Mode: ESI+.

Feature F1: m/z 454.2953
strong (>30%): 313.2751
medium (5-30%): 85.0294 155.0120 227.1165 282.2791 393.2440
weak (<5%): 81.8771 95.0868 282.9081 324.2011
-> lysophosphatidylethanolamine; LPE 16:0; C21H44NO7P; [M+H]+. RT 171 s. Energy setting: 25.
Peaks:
85.0294 C4H5O2+
95.0868 C7H11+
155.0120 C3H8O5P+
227.1165 C11H17NO4+•
393.2440 C19H38O6P+ (C2H7NO lost)

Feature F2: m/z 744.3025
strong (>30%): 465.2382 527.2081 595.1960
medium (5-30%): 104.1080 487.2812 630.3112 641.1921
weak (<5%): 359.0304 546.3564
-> Not annotated. RT 171 s. Energy setting: 25.

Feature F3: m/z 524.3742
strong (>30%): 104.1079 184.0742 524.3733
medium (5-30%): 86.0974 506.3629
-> LPC 18:0, C26H54NO7P, [M+H]+; lysophosphatidylcholine by its class-specific fragments. The spectrum gives chain length, not branching or attachment site. RT 172 s. Energy setting: 25.
Peaks:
86.0974 C5H12N+
104.1079 C5H14NO+
184.0742 C5H15NO4P+
506.3629 C26H53NO6P+ (H2O lost)
524.3733 C26H55NO7P+ (precursor)

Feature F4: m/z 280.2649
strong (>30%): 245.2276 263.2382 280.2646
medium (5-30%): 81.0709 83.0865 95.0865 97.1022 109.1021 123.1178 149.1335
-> Composition C18H34NO+; not identified further. Estimated probability 1.00. RT 172 s. Energy setting: 25.
Peaks:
81.0709 C6H9+
83.0865 C6H11+
95.0865 C7H11+
97.1022 C7H13+
109.1021 C8H13+
123.1178 C9H15+
149.1335 C11H17+
245.2276 C18H29+ (H2O + NH3 lost)
263.2382 C18H31O+ (NH3 lost)
280.2646 C18H34NO+ (precursor)

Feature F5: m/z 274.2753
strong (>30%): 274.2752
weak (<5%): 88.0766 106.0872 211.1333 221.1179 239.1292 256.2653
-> Composition C16H36NO2+; not identified further. Estimated probability 1.00. RT 172 s. Energy setting: 25.
Candidates, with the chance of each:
Lauryldiethanolamine, CCCCCCCCCCCCN(CCO)CCO as [M+H]+ 0.46
Palmitic acid, CCCCCCCCCCCCCCCC(=O)O as [M+NH4]+ 0.14
not listed 0.40
Peaks:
88.0766 C4H10NO+
106.0872 C4H12NO2+
256.2653 C16H34NO+ (H2O lost)
274.2752 C16H36NO2+ (precursor)

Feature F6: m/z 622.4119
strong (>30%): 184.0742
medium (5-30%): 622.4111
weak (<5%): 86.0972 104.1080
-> Likely formula C31H61NO9P ([M]+, ion C31H61NO9P+). Estimated probability 0.94. RT 173 s. Energy setting: 25.
Peaks:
104.1080 C5H14NO+
184.0742 C5H15NO4P+
622.4111 C31H61NO9P+ (precursor)

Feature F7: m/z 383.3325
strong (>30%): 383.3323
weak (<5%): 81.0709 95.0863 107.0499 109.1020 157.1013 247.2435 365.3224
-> Composition C27H43O+; not identified further. Class: Steroids and steroid derivatives. Estimated probability 1.00. RT 173 s. Energy setting: 25.
Peaks:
81.0709 C6H9+
95.0863 C7H11+
107.0499 C7H7O+
109.1020 C8H13+
247.2435 C18H31+
365.3224 C27H41+ (H2O lost)
383.3323 C27H43O+ (precursor)

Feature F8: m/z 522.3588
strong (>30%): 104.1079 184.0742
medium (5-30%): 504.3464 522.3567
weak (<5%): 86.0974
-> Level 3: LPC 18:1 | C26H52NO7P | [M+H]+. RT 174 s. Energy setting: 25.
Peaks:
86.0974 C5H12N+
104.1079 C5H14NO+
184.0742 C5H15NO4P+
522.3567 C26H53NO7P+ (precursor)

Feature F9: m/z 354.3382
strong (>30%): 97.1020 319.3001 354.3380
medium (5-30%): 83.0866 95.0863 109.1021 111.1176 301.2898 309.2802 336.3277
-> Composition C22H44NO2+; not identified further. Estimated probability 0.98. RT 174 s. Energy setting: 25.
Peaks:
83.0866 C6H11+
95.0863 C7H11+
97.1020 C7H13+
109.1021 C8H13+
111.1176 C8H15+
309.2802 C20H37O2+ (C2H7N lost)
336.3277 C22H42NO+ (H2O lost)
354.3380 C22H44NO2+ (precursor)

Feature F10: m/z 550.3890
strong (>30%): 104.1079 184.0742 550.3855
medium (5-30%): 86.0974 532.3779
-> LPC 20:1, C28H56NO7P, [M+H]+; lysophosphatidylcholine by its class-specific fragments. The chain is known only by its carbons and double bonds. RT 175 s. Energy setting: 25.
Peaks:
86.0974 C5H12N+
104.1079 C5H14NO+
184.0742 C5H15NO4P+
550.3855 C28H57NO7P+ (precursor)

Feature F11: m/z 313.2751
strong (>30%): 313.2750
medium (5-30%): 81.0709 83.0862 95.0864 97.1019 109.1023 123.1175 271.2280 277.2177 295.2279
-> Composition C19H37O3+; not identified further. Estimated probability 0.99. RT 175 s. Energy setting: 25.
Peaks:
81.0709 C6H9+
83.0862 C6H11+
95.0864 C7H11+
97.1019 C7H13+
109.1023 C8H13+
123.1175 C9H15+
271.2280 C16H31O3+ (C3H6 lost)
313.2750 C19H37O3+ (precursor)

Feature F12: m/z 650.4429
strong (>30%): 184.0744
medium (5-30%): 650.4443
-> Composition C33H65NO9P+; not identified further. Class: Glycerophospholipids. Estimated probability 0.98. RT 176 s. Energy setting: 25.
Peaks:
184.0744 C5H15NO4P+
650.4443 C33H65NO9P+ (precursor)

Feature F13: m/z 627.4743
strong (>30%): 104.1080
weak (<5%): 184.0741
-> No annotation. RT 176 s. Energy setting: 25.

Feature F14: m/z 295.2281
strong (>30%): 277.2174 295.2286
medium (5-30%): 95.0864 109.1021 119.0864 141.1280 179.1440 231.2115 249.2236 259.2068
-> Composition C18H31O3+; not identified further. Estimated probability 1.00. RT 177 s. Energy setting: 25.
Peaks:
95.0864 C7H11+
109.1021 C8H13+
119.0864 C9H11+
141.1280 C9H17O+
179.1440 C12H19O+
249.2236 C17H29O+ (CH2O2 lost)
277.2174 C18H29O2+ (H2O lost)
295.2286 C18H31O3+ (precursor)

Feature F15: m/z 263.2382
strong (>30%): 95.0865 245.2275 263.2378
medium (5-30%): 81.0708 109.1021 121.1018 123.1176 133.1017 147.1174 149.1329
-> Composition C18H31O+; not identified further. May be an in-source fragment. Estimated probability 1.00. RT 177 s. Energy setting: 25.
Peaks:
81.0708 C6H9+
95.0865 C7H11+
109.1021 C8H13+
121.1018 C9H13+
123.1176 C9H15+
133.1017 C10H13+
147.1174 C11H15+
149.1329 C11H17+
245.2275 C18H29+ (H2O lost)
263.2378 C18H31O+ (precursor)

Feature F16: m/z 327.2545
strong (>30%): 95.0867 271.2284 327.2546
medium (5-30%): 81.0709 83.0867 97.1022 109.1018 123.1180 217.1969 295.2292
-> Composition C19H35O4+; not identified further. Estimated probability 0.97. RT 177 s. Energy setting: 25.
Peaks:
81.0709 C6H9+
83.0867 C6H11+
95.0867 C7H11+
97.1022 C7H13+
109.1018 C8H13+
123.1180 C9H15+
217.1969 C16H25+
271.2284 C16H31O3+ (C3H4O lost)
295.2292 C18H31O3+ (CH4O lost)
327.2546 C19H35O4+ (precursor)

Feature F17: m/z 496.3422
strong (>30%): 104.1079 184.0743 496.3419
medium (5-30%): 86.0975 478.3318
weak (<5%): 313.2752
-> Level 3: LPC 16:0 | C24H50NO7P | [M+H]+. RT 177 s. Energy setting: 25.
Peaks:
86.0975 C5H12N+
104.1079 C5H14NO+
184.0743 C5H15NO4P+
478.3318 C24H49NO6P+ (H2O lost)
496.3419 C24H51NO7P+ (precursor)

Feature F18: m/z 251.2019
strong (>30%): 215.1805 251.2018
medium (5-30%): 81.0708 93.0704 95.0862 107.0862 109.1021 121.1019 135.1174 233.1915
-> Composition C16H27O2+; not identified further. Estimated probability 1.00. RT 179 s. Energy setting: 25.
Peaks:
81.0708 C6H9+
93.0704 C7H9+
95.0862 C7H11+
107.0862 C8H11+
109.1021 C8H13+
121.1019 C9H13+
135.1174 C10H15+
215.1805 C16H23+ (2 H2O lost)
233.1915 C16H25O+ (H2O lost)
251.2018 C16H27O2+ (precursor)

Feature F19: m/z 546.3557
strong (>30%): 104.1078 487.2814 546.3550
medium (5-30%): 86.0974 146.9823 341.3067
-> Lipid LPC 18:0 (C26H54NO7P, [M+Na]+), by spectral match. Compound class: lysophosphatidylcholine. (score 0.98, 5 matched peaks). RT 180 s. Energy setting: 25.
Peaks:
104.1078 C5H14NO+
146.9823 C2H5NaO4P+
341.3067 C21H41O3+
546.3550 C26H54NNaO7P+ (precursor)

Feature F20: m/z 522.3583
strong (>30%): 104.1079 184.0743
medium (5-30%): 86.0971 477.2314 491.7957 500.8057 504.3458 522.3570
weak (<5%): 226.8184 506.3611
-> Fragments are those of a lysophosphatidylcholine. Mass fits LPC 18:1, C26H52NO7P, as [M+H]+. RT 180 s. Energy setting: 25.
Peaks:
86.0971 C5H12N+
104.1079 C5H14NO+
184.0743 C5H15NO4P+
522.3570 C26H53NO7P+ (precursor)

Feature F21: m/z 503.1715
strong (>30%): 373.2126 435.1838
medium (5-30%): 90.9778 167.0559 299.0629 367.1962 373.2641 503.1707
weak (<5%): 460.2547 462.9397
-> Unassigned. RT 181 s. Energy setting: 25.

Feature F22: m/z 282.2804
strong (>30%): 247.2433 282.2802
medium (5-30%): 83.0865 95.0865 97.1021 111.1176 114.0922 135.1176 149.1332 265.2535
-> Composition C18H36NO+; not identified further. Class: Fatty Acyls. Estimated probability 0.99. RT 182 s. Energy setting: 25.
Peaks:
83.0865 C6H11+
95.0865 C7H11+
97.1021 C7H13+
111.1176 C8H15+
114.0922 C6H12NO+
135.1176 C10H15+
149.1332 C11H17+
247.2433 C18H31+ (H2O + NH3 lost)
282.2802 C18H36NO+ (precursor)

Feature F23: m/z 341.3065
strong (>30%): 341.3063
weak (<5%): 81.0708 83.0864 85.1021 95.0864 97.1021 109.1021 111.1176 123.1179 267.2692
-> Composition C21H41O3+; not identified further. Class: Glycerolipids. Estimated probability 1.00. RT 182 s. Energy setting: 25.
Peaks:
81.0708 C6H9+
83.0864 C6H11+
85.1021 C6H13+
95.0864 C7H11+
97.1021 C7H13+
109.1021 C8H13+
111.1176 C8H15+
123.1179 C9H15+
341.3063 C21H41O3+ (precursor)

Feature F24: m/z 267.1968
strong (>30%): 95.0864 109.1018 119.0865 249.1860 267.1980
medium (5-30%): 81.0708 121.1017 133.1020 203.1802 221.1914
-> Composition C16H27O3+; not identified further. Estimated probability 1.00. RT 183 s. Energy setting: 25.
Peaks:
81.0708 C6H9+
95.0864 C7H11+
109.1018 C8H13+
119.0865 C9H11+
121.1017 C9H13+
133.1020 C10H13+
203.1802 C15H23+ (CH2O2 + H2O lost)
221.1914 C15H25O+ (CH2O2 lost)
249.1860 C16H25O2+ (H2O lost)
267.1980 C16H27O3+ (precursor)

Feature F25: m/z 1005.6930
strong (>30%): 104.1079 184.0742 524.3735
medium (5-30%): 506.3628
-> Unknown. RT 183 s. Energy setting: 25.

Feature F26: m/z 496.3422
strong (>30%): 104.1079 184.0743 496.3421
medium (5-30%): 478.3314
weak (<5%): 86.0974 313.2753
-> Fragments are those of a lysophosphatidylcholine. Mass fits LPC 16:0, C24H50NO7P, as [M+H]+. RT 184 s. Energy setting: 25.
Peaks:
86.0974 C5H12N+
104.1079 C5H14NO+
184.0743 C5H15NO4P+
478.3314 C24H49NO6P+ (H2O lost)
496.3421 C24H51NO7P+ (precursor)

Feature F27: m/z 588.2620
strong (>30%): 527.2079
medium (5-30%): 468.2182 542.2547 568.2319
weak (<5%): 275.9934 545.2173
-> No confident match or formula. RT 185 s. Energy setting: 25.

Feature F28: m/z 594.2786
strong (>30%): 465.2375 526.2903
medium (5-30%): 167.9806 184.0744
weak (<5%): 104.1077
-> Unknown. RT 185 s. Energy setting: 25.

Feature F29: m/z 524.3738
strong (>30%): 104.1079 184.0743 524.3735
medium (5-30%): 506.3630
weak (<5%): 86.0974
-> Fragments are those of a lysophosphatidylcholine. Mass fits LPC 18:0, C26H54NO7P, as [M+H]+. Co-elutes with F25, which gives this ion as a fragment: possibly formed in the source. RT 185 s. Energy setting: 25.
Peaks:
86.0974 C5H12N+
104.1079 C5H14NO+
184.0743 C5H15NO4P+
506.3630 C26H53NO6P+ (H2O lost)
524.3735 C26H55NO7P+ (precursor)

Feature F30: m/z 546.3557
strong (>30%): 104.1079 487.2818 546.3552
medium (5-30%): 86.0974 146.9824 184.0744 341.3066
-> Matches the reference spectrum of LPC 18:0: C26H54NO7P, ion [M+Na]+. The spectrum gives chain length, not branching or attachment site. Belongs to lysophosphatidylcholine. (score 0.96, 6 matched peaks). RT 187 s. Energy setting: 25.
Peaks:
86.0974 C5H12N+
104.1079 C5H14NO+
146.9824 C2H5NaO4P+
341.3066 C21H41O3+
487.2818 C23H45NaO7P+ (C3H9N lost)
546.3552 C26H54NNaO7P+ (precursor)

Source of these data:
Acquired on: Thermo Q Exactive Plus Orbitrap
Method: positive mode, reversed phase C18
Run type: pooled QC
Run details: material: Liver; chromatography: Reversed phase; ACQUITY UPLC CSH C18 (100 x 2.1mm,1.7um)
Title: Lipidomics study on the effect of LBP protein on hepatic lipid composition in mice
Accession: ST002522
